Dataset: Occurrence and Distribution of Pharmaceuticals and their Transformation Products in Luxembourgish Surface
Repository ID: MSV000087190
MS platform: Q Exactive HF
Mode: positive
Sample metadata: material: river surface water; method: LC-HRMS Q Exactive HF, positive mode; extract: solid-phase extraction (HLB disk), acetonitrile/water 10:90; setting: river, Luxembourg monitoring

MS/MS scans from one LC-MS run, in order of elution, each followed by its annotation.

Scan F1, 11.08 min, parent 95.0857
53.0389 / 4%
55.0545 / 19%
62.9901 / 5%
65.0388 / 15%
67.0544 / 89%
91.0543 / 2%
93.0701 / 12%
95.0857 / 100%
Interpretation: Composition C7H11+; not identified further. Confidence 1.00.
Peaks: 53.0389: C4H5+ (loss of C3H6); 55.0545: C4H7+ (loss of C3H4); 65.0388: C5H5+ (loss of C2H6); 67.0544: C5H7+ (loss of C2H4); 95.0857: C7H11+ precursor

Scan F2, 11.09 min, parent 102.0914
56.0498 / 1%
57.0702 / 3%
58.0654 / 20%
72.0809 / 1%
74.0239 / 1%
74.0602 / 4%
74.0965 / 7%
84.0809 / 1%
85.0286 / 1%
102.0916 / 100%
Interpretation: Composition C5H12NO+; not identified further. Confidence 1.00.
Peaks: 56.0498: C3H6N+ (loss of C2H6O); 57.0702: C4H9+ (loss of CH3NO); 58.0654: C3H8N+ (loss of C2H4O); 72.0809: C4H10N+ (loss of CH2O); 74.0602: C3H8NO+ (loss of C2H4); 74.0965: C4H12N+ (loss of CO); 84.0809: C5H10N+ (loss of H2O); 102.0916: C5H12NO+ precursor

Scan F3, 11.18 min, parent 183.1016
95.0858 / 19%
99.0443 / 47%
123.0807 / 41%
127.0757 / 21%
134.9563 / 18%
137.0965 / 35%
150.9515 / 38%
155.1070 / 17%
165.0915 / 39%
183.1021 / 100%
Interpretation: Likely formula C10H14O3 ([M+H]+, ion C10H15O3+). Confidence 0.73.
Peaks: 95.0858: C7H11+ (loss of C3H4O3); 99.0443: C5H7O2+ (loss of C5H8O); 123.0807: C8H11O+ (loss of C2H4O2); 127.0757: C7H11O2+ (loss of C3H4O); 137.0965: C9H13O+ (loss of CH2O2); 155.1070: C9H15O2+ (loss of CO); 165.0915: C10H13O2+ (loss of H2O); 183.1021: C10H15O3+ precursor

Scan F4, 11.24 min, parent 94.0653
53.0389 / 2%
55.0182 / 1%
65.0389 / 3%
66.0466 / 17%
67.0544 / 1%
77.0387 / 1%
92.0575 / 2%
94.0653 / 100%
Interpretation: Composition C6H8N+; not identified further. Class: Benzene and substituted derivatives. Confidence 1.00.
Peaks: 53.0389: C4H5+ (loss of C2H3N); 65.0389: C5H5+ (loss of CH3N); 67.0544: C5H7+ (loss of HCN); 77.0387: C6H5+ (loss of NH3); 94.0653: C6H8N+ precursor

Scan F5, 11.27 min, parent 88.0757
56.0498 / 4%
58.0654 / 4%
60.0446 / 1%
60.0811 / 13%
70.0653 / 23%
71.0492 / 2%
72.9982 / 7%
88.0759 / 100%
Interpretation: Likely formula C4H9NO ([M+H]+, ion C4H10NO+). Confidence 1.00.
Peaks: 56.0498: C3H6N+ (loss of CH4O); 58.0654: C3H8N+ (loss of CH2O); 60.0446: C2H6NO+ (loss of C2H4); 60.0811: C3H10N+ (loss of CO); 70.0653: C4H8N+ (loss of H2O); 71.0492: C4H7O+ (loss of NH3); 88.0759: C4H10NO+ precursor
Ranked candidates for C4H9NO [M+H]+: 2-(1-Aziridinyl)ethanol, OCCN1CC1, p=0.16; butanal oxime, CCCC=NO, p=0.03; N-propylformamide, CCCNC=O, p=0.03; not listed, p=0.78

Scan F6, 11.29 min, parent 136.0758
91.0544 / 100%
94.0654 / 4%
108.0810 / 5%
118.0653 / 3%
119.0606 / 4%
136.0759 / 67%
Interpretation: Composition C8H10NO+; not identified further. Class: Benzene and substituted derivatives. Confidence 1.00.
Peaks: 91.0544: C7H7+ (loss of CH3NO); 94.0654: C6H8N+ (loss of C2H2O); 108.0810: C7H10N+ (loss of CO); 136.0759: C8H10NO+ precursor

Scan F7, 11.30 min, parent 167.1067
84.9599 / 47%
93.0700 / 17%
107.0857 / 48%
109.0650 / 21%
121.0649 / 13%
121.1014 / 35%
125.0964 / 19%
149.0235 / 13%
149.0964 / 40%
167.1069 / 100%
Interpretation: Composition C10H15O2+; not identified further. Confidence 1.00.
Peaks: 93.0700: C7H9+ (loss of C3H6O2); 107.0857: C8H11+ (loss of C2H4O2); 109.0650: C7H9O+ (loss of C3H6O); 121.0649: C8H9O+ (loss of C2H6O); 121.1014: C9H13+ (loss of CH2O2); 125.0964: C8H13O+ (loss of C2H2O); 149.0964: C10H13O+ (loss of H2O); 167.1069: C10H15O2+ precursor

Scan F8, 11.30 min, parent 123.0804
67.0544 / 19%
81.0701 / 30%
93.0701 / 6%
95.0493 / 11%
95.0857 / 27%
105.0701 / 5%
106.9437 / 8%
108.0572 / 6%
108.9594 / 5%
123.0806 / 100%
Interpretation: Composition C8H11O+; not identified further. Class: Phenols. Confidence 1.00.
Peaks: 67.0544: C5H7+ (loss of C3H4O); 81.0701: C6H9+ (loss of C2H2O); 93.0701: C7H9+ (loss of CH2O); 95.0493: C6H7O+ (loss of C2H4); 95.0857: C7H11+ (loss of CO); 105.0701: C8H9+ (loss of H2O); 108.0572: C7H8O+•; 123.0806: C8H11O+ precursor

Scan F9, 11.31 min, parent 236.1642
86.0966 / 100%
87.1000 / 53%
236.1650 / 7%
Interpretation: Likely formula C14H21NO2 ([M+H]+, ion C14H22NO2+). Confidence 0.95.
Peaks: 86.0966: C5H12N+; 236.1650: C14H22NO2+ precursor
Ranked candidates for C14H21NO2 [M+H]+: 3-(diethylamino)-1-(4-methoxyphenyl)propan-1-one, CCN(CC)CCC(=O)c1ccc(OC)cc1, p=0.17; not listed, p=0.83

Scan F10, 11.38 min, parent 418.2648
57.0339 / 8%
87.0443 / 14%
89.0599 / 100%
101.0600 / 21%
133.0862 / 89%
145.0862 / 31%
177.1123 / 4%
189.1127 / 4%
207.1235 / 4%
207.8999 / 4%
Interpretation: Likely formula C17H36O10 ([M+NH4]+, ion C17H40NO10+). Class: Glycerolipids. Confidence 0.98.
Peaks: 57.0339: C3H5O+; 87.0443: C4H7O2+; 89.0599: C4H9O2+; 101.0600: C5H9O2+; 133.0862: C6H13O3+; 145.0862: C7H13O3+; 177.1123: C8H17O4+; 189.1127: C9H17O4+
Ranked candidates for C17H36O10 [M+NH4]+: OCCOCCOCCOCCOCCOCC(O)COCCOCCO (in silico), p=0.08; OCCOCCOCCOCCOCC(O)COCCOCCOCCO (in silico), p=0.07; not listed, p=0.85

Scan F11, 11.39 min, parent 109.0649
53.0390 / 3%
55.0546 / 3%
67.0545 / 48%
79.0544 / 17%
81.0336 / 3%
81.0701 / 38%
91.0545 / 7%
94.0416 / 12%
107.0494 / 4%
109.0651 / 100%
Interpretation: Composition C7H9O+; not identified further. Confidence 1.00.
Peaks: 53.0390: C4H5+ (loss of C3H4O); 55.0546: C4H7+ (loss of C3H2O); 67.0545: C5H7+ (loss of C2H2O); 79.0544: C6H7+ (loss of CH2O); 81.0336: C5H5O+ (loss of C2H4); 81.0701: C6H9+ (loss of CO); 91.0545: C7H7+ (loss of H2O); 94.0416: C6H6O+•; 109.0651: C7H9O+ precursor

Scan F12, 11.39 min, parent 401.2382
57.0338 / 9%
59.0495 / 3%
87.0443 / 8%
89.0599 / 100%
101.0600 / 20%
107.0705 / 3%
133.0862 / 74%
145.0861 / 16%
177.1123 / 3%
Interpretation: Likely formula C17H36O10 ([M+H]+, ion C17H37O10+). Confidence 1.00.
Peaks: 57.0338: C3H5O+; 87.0443: C4H7O2+; 89.0599: C4H9O2+; 101.0600: C5H9O2+; 133.0862: C6H13O3+; 145.0861: C7H13O3+
Ranked candidates for C17H36O10 [M+H]+: OCCOCCOCCOCCOCC(O)COCCOCCOCCO (in silico), p=0.08; OCCOCCOCCOCCOCC(CO)OCCOCCOCCO (in silico), p=0.03; not listed, p=0.89

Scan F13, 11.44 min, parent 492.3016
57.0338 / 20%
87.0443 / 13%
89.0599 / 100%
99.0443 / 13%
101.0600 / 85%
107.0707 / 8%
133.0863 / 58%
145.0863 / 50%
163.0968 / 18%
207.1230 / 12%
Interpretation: Likely formula C20H42O12 ([M+NH4]+, ion C20H46NO12+). Confidence 0.99.
Peaks: 57.0338: C3H5O+; 87.0443: C4H7O2+; 89.0599: C4H9O2+; 99.0443: C5H7O2+; 101.0600: C5H9O2+; 107.0707: C4H11O3+; 133.0863: C6H13O3+; 145.0863: C7H13O3+; 163.0968: C7H15O4+; 207.1230: C9H19O5+
Ranked candidates for C20H42O12 [M+NH4]+: OCCOCCOCCOCC(O)COCCOCC(O)COCCOCCOCCO (in silico), p=0.14; not listed, p=0.86

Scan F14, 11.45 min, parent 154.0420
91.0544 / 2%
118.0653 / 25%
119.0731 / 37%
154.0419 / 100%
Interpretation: Composition C8H9ClN+; not identified further. Confidence 0.99.
Peaks: 91.0544: C7H7+ (loss of CH2ClN); 118.0653: C8H8N+ (loss of HCl); 119.0731: C8H9N+•; 154.0419: C8H9ClN+ precursor
Ranked candidates for C8H8ClN [M+H]+: 5-chloro-2,3-dihydro-1H-indole, Clc1ccc2c(c1)CCN2, p=0.12; 4-chloro-2,3-dihydro-1H-indole, Clc1cccc2c1CCN2, p=0.08; 7-chloro-2,3-dihydro-1H-indole, Clc1cccc2c1NCC2, p=0.07; 6-chloro-2,3-dihydro-1H-indole, Clc1ccc2c(c1)NCC2, p=0.03; not listed, p=0.70

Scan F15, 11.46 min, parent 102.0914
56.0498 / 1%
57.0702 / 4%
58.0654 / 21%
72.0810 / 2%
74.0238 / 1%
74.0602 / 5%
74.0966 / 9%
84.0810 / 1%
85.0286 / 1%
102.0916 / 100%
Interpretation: Composition C5H12NO+; not identified further. Confidence 1.00.
Peaks: 56.0498: C3H6N+ (loss of C2H6O); 57.0702: C4H9+ (loss of CH3NO); 58.0654: C3H8N+ (loss of C2H4O); 72.0810: C4H10N+ (loss of CH2O); 74.0602: C3H8NO+ (loss of C2H4); 74.0966: C4H12N+ (loss of CO); 84.0810: C5H10N+ (loss of H2O); 102.0916: C5H12NO+ precursor

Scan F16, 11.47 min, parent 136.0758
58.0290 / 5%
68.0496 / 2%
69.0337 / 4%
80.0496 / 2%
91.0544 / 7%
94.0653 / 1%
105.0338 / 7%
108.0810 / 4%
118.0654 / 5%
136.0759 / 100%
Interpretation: Composition C8H10NO+; not identified further. Confidence 1.00.
Peaks: 58.0290: C2H4NO+ (loss of C6H6); 68.0496: C4H6N+ (loss of C4H4O); 69.0337: C4H5O+ (loss of C4H5N); 80.0496: C5H6N+ (loss of C3H4O); 91.0544: C7H7+ (loss of CH3NO); 94.0653: C6H8N+ (loss of C2H2O); 105.0338: C7H5O+ (loss of CH5N); 108.0810: C7H10N+ (loss of CO); 118.0654: C8H8N+ (loss of H2O); 136.0759: C8H10NO+ precursor

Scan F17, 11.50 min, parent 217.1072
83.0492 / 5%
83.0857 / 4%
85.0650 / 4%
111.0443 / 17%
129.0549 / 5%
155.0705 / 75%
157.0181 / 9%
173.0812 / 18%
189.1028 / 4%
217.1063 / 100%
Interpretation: Composition C10H17O5+; not identified further. Confidence 0.95.
Peaks: 83.0492: C5H7O+; 83.0857: C6H11+; 85.0650: C5H9O+; 111.0443: C6H7O2+; 129.0549: C6H9O3+ (loss of C4H8O2); 155.0705: C8H11O3+ (loss of C2H6O2); 173.0812: C8H13O4+ (loss of C2H4O); 217.1063: C10H17O5+ precursor

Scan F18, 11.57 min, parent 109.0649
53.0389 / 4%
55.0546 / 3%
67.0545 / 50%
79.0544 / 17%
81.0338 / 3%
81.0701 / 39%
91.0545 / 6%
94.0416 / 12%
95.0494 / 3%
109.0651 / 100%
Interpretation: Composition C7H9O+; not identified further. Confidence 1.00.
Peaks: 53.0389: C4H5+ (loss of C3H4O); 55.0546: C4H7+ (loss of C3H2O); 67.0545: C5H7+ (loss of C2H2O); 79.0544: C6H7+ (loss of CH2O); 81.0338: C5H5O+ (loss of C2H4); 81.0701: C6H9+ (loss of CO); 91.0545: C7H7+ (loss of H2O); 94.0416: C6H6O+•; 95.0494: C6H7O+ (loss of CH2); 109.0651: C7H9O+ precursor

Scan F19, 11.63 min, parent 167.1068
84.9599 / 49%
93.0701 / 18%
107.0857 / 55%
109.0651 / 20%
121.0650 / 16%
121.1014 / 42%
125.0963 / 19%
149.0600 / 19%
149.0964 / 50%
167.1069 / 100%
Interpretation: Composition C10H15O2+; not identified further. Confidence 1.00.
Peaks: 93.0701: C7H9+ (loss of C3H6O2); 107.0857: C8H11+ (loss of C2H4O2); 109.0651: C7H9O+ (loss of C3H6O); 121.0650: C8H9O+ (loss of C2H6O); 121.1014: C9H13+ (loss of CH2O2); 125.0963: C8H13O+ (loss of C2H2O); 149.0964: C10H13O+ (loss of H2O); 167.1069: C10H15O2+ precursor

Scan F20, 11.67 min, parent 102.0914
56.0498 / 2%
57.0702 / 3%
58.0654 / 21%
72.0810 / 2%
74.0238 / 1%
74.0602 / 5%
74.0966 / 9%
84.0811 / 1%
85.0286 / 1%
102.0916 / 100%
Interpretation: Composition C5H12NO+; not identified further. Confidence 1.00.
Peaks: 56.0498: C3H6N+ (loss of C2H6O); 57.0702: C4H9+ (loss of CH3NO); 58.0654: C3H8N+ (loss of C2H4O); 72.0810: C4H10N+ (loss of CH2O); 74.0602: C3H8NO+ (loss of C2H4); 74.0966: C4H12N+ (loss of CO); 84.0811: C5H10N+ (loss of H2O); 102.0916: C5H12NO+ precursor

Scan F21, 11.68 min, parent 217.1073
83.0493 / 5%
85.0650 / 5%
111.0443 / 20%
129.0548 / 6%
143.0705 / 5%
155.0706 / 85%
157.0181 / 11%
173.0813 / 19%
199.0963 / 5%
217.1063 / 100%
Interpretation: Composition C10H17O5+; not identified further. Confidence 0.95.
Peaks: 83.0493: C5H7O+; 85.0650: C5H9O+; 111.0443: C6H7O2+; 129.0548: C6H9O3+ (loss of C4H8O2); 143.0705: C7H11O3+ (loss of C3H6O2); 155.0706: C8H11O3+ (loss of C2H6O2); 173.0813: C8H13O4+ (loss of C2H4O); 199.0963: C10H15O4+ (loss of H2O); 217.1063: C10H17O5+ precursor

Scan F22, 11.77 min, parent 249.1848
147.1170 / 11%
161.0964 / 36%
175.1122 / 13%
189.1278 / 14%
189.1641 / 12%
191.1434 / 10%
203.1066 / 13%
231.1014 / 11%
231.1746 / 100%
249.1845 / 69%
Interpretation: Likely formula C16H24O2 ([M+H]+, ion C16H25O2+). Confidence 0.77.
Peaks: 147.1170: C11H15+; 161.0964: C11H13O+ (loss of C5H12O); 175.1122: C12H15O+ (loss of C4H10O); 189.1278: C13H17O+ (loss of C3H8O); 189.1641: C14H21+ (loss of C2H4O2); 191.1434: C13H19O+ (loss of C3H6O); 231.1746: C16H23O+ (loss of H2O); 249.1845: C16H25O2+ precursor

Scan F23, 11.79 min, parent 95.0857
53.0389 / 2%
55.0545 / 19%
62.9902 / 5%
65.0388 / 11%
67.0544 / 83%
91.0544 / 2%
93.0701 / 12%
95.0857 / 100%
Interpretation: Composition C7H11+; not identified further. Confidence 1.00.
Peaks: 55.0545: C4H7+ (loss of C3H4); 65.0388: C5H5+ (loss of C2H6); 67.0544: C5H7+ (loss of C2H4); 95.0857: C7H11+ precursor

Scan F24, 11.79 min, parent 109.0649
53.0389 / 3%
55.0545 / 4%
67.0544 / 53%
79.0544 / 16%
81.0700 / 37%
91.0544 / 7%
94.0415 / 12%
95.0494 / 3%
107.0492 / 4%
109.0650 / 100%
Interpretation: Composition C7H9O+; not identified further. Confidence 1.00.
Peaks: 53.0389: C4H5+ (loss of C3H4O); 55.0545: C4H7+ (loss of C3H2O); 67.0544: C5H7+ (loss of C2H2O); 79.0544: C6H7+ (loss of CH2O); 81.0700: C6H9+ (loss of CO); 91.0544: C7H7+ (loss of H2O); 94.0415: C6H6O+•; 95.0494: C6H7O+ (loss of CH2); 109.0650: C7H9O+ precursor

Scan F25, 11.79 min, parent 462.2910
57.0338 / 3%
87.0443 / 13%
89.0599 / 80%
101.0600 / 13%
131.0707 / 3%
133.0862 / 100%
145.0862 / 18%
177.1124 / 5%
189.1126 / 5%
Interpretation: Likely formula C19H40O11 ([M+NH4]+, ion C19H44NO11+). Class: Glycerolipids. Confidence 0.99.
Peaks: 87.0443: C4H7O2+; 89.0599: C4H9O2+; 101.0600: C5H9O2+; 133.0862: C6H13O3+; 145.0862: C7H13O3+; 177.1124: C8H17O4+; 189.1126: C9H17O4+
Ranked candidates for C19H40O11 [M+NH4]+: OCCOCCOCCOCCOCC(O)COCCOCCOCCOCCO (in silico), p=0.06; OCCOCCOCCOCCOCCOCC(O)COCCOCCOCCO (in silico), p=0.05; not listed, p=0.89

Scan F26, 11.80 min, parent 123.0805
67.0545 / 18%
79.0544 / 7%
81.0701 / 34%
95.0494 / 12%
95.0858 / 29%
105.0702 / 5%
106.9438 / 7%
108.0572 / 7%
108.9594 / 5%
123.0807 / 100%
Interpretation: Composition C8H11O+; not identified further. Class: Phenols. Confidence 1.00.
Peaks: 67.0545: C5H7+ (loss of C3H4O); 79.0544: C6H7+ (loss of C2H4O); 81.0701: C6H9+ (loss of C2H2O); 95.0494: C6H7O+ (loss of C2H4); 95.0858: C7H11+ (loss of CO); 105.0702: C8H9+ (loss of H2O); 108.0572: C7H8O+•; 123.0807: C8H11O+ precursor

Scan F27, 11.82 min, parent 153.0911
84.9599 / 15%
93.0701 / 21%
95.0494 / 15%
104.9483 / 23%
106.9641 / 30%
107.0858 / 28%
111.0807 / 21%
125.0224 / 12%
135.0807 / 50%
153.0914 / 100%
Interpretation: Composition C9H13O2+; not identified further. Confidence 0.96.
Peaks: 93.0701: C7H9+ (loss of C2H4O2); 95.0494: C6H7O+ (loss of C3H6O); 107.0858: C8H11+ (loss of CH2O2); 111.0807: C7H11O+ (loss of C2H2O); 135.0807: C9H11O+ (loss of H2O); 153.0914: C9H13O2+ precursor

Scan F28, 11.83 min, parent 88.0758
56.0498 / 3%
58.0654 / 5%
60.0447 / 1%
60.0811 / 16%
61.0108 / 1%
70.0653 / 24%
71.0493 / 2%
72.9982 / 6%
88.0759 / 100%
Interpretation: Composition C4H10NO+; not identified further. Confidence 0.91.
Peaks: 56.0498: C3H6N+ (loss of CH4O); 58.0654: C3H8N+ (loss of CH2O); 60.0447: C2H6NO+ (loss of C2H4); 60.0811: C3H10N+ (loss of CO); 70.0653: C4H8N+ (loss of H2O); 71.0493: C4H7O+ (loss of NH3); 88.0759: C4H10NO+ precursor

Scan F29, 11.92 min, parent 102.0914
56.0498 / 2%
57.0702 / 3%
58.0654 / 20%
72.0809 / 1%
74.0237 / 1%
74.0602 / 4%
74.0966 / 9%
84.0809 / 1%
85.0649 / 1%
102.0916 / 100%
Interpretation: Composition C5H12NO+; not identified further. Confidence 1.00.
Peaks: 56.0498: C3H6N+ (loss of C2H6O); 57.0702: C4H9+ (loss of CH3NO); 58.0654: C3H8N+ (loss of C2H4O); 72.0809: C4H10N+ (loss of CH2O); 74.0602: C3H8NO+ (loss of C2H4); 74.0966: C4H12N+ (loss of CO); 84.0809: C5H10N+ (loss of H2O); 102.0916: C5H12NO+ precursor

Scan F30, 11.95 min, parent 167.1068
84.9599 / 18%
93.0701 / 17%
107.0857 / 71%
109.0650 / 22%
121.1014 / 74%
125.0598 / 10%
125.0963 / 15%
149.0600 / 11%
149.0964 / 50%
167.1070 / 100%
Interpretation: Composition C10H15O2+; not identified further. Confidence 1.00.
Peaks: 93.0701: C7H9+ (loss of C3H6O2); 107.0857: C8H11+ (loss of C2H4O2); 109.0650: C7H9O+ (loss of C3H6O); 121.1014: C9H13+ (loss of CH2O2); 125.0598: C7H9O2+ (loss of C3H6); 125.0963: C8H13O+ (loss of C2H2O); 149.0964: C10H13O+ (loss of H2O); 167.1070: C10H15O2+ precursor

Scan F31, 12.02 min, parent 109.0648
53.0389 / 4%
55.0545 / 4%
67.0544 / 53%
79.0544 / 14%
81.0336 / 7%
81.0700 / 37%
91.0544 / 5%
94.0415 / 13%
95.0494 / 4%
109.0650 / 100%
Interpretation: Composition C7H9O+; not identified further. Confidence 1.00.
Peaks: 53.0389: C4H5+ (loss of C3H4O); 55.0545: C4H7+ (loss of C3H2O); 67.0544: C5H7+ (loss of C2H2O); 79.0544: C6H7+ (loss of CH2O); 81.0336: C5H5O+ (loss of C2H4); 81.0700: C6H9+ (loss of CO); 91.0544: C7H7+ (loss of H2O); 94.0415: C6H6O+•; 95.0494: C6H7O+ (loss of CH2); 109.0650: C7H9O+ precursor

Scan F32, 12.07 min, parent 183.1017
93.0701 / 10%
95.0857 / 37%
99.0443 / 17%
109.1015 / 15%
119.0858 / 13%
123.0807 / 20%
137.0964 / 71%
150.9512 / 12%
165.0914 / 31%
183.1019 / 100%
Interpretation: Likely formula C10H14O3 ([M+H]+, ion C10H15O3+). Confidence 0.79.
Peaks: 93.0701: C7H9+ (loss of C3H6O3); 95.0857: C7H11+ (loss of C3H4O3); 99.0443: C5H7O2+ (loss of C5H8O); 109.1015: C8H13+ (loss of C2H2O3); 119.0858: C9H11+ (loss of CH2O2 + H2O); 123.0807: C8H11O+ (loss of C2H4O2); 137.0964: C9H13O+ (loss of CH2O2); 165.0914: C10H13O2+ (loss of H2O); 183.1019: C10H15O3+ precursor

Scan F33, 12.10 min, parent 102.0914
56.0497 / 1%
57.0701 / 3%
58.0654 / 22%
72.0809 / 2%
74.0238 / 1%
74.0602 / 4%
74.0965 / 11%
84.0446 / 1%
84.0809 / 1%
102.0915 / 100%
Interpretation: Composition C5H12NO+; not identified further. Confidence 1.00.
Peaks: 56.0497: C3H6N+ (loss of C2H6O); 57.0701: C4H9+ (loss of CH3NO); 58.0654: C3H8N+ (loss of C2H4O); 72.0809: C4H10N+ (loss of CH2O); 74.0602: C3H8NO+ (loss of C2H4); 74.0965: C4H12N+ (loss of CO); 84.0809: C5H10N+ (loss of H2O); 102.0915: C5H12NO+ precursor

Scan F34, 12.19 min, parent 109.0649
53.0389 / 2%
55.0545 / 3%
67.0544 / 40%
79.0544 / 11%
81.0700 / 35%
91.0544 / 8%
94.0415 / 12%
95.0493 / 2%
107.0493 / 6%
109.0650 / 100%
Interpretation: Composition C7H9O+; not identified further. Confidence 1.00.
Peaks: 53.0389: C4H5+ (loss of C3H4O); 55.0545: C4H7+ (loss of C3H2O); 67.0544: C5H7+ (loss of C2H2O); 79.0544: C6H7+ (loss of CH2O); 81.0700: C6H9+ (loss of CO); 91.0544: C7H7+ (loss of H2O); 94.0415: C6H6O+•; 95.0493: C6H7O+ (loss of CH2); 109.0650: C7H9O+ precursor

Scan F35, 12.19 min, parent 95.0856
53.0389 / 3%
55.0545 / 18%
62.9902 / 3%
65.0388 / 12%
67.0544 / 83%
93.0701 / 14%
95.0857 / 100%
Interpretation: Composition C7H11+; not identified further. Confidence 1.00.
Peaks: 55.0545: C4H7+ (loss of C3H4); 65.0388: C5H5+ (loss of C2H6); 67.0544: C5H7+ (loss of C2H4); 95.0857: C7H11+ precursor

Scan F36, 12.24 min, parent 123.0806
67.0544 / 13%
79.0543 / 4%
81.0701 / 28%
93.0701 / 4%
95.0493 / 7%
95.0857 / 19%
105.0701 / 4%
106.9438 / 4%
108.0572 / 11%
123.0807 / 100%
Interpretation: Likely formula C8H10O ([M+H]+, ion C8H11O+). Class: Phenols. Confidence 0.97.
Peaks: 67.0544: C5H7+ (loss of C3H4O); 79.0543: C6H7+ (loss of C2H4O); 81.0701: C6H9+ (loss of C2H2O); 93.0701: C7H9+ (loss of CH2O); 95.0493: C6H7O+ (loss of C2H4); 95.0857: C7H11+ (loss of CO); 105.0701: C8H9+ (loss of H2O); 108.0572: C7H8O+•; 123.0807: C8H11O+ precursor
Ranked candidates for C8H10O [M+H]+: 3,4-Xylenol, Cc1ccc(O)cc1C, p=0.06; 2-Methylbenzyl alcohol, Cc1ccccc1CO, p=0.04; 2,4-dimethylphenol, Cc1ccc(O)c(C)c1, p=0.04; 4-Ethylphenol, CCc1ccc(O)cc1, p=0.04; 2,6-Xylenol, Cc1cccc(C)c1O, p=0.04; not listed, p=0.78

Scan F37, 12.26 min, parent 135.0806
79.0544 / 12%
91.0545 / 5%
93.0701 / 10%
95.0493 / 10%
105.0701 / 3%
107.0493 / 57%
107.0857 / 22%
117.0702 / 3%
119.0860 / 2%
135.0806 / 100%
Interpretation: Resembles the [M+H-H2O]+ spectrum of 3-(2-hydroxyphenyl)propanoate (O=C(O)CCc1ccccc1O, m/z 149.0597); the precursor differs by +H2 -O. That gives C9H11O+. Reads as a carbonyl reduced to CH2. The formula is firmer than the structure.
Peaks: 79.0544: C6H7+ (loss of C3H4O); 91.0545: C7H7+ (loss of C2H4O); 93.0701: C7H9+ (loss of C2H2O); 95.0493: C6H7O+ (loss of C3H4); 107.0493: C7H7O+ (loss of C2H4); 107.0857: C8H11+ (loss of CO); 135.0806: C9H11O+ precursor

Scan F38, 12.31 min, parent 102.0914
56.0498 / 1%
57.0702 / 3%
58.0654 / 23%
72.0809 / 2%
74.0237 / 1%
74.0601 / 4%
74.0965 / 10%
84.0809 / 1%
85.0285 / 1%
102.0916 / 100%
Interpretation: Composition C5H12NO+; not identified further. Confidence 1.00.
Peaks: 56.0498: C3H6N+ (loss of C2H6O); 57.0702: C4H9+ (loss of CH3NO); 58.0654: C3H8N+ (loss of C2H4O); 72.0809: C4H10N+ (loss of CH2O); 74.0601: C3H8NO+ (loss of C2H4); 74.0965: C4H12N+ (loss of CO); 84.0809: C5H10N+ (loss of H2O); 102.0916: C5H12NO+ precursor
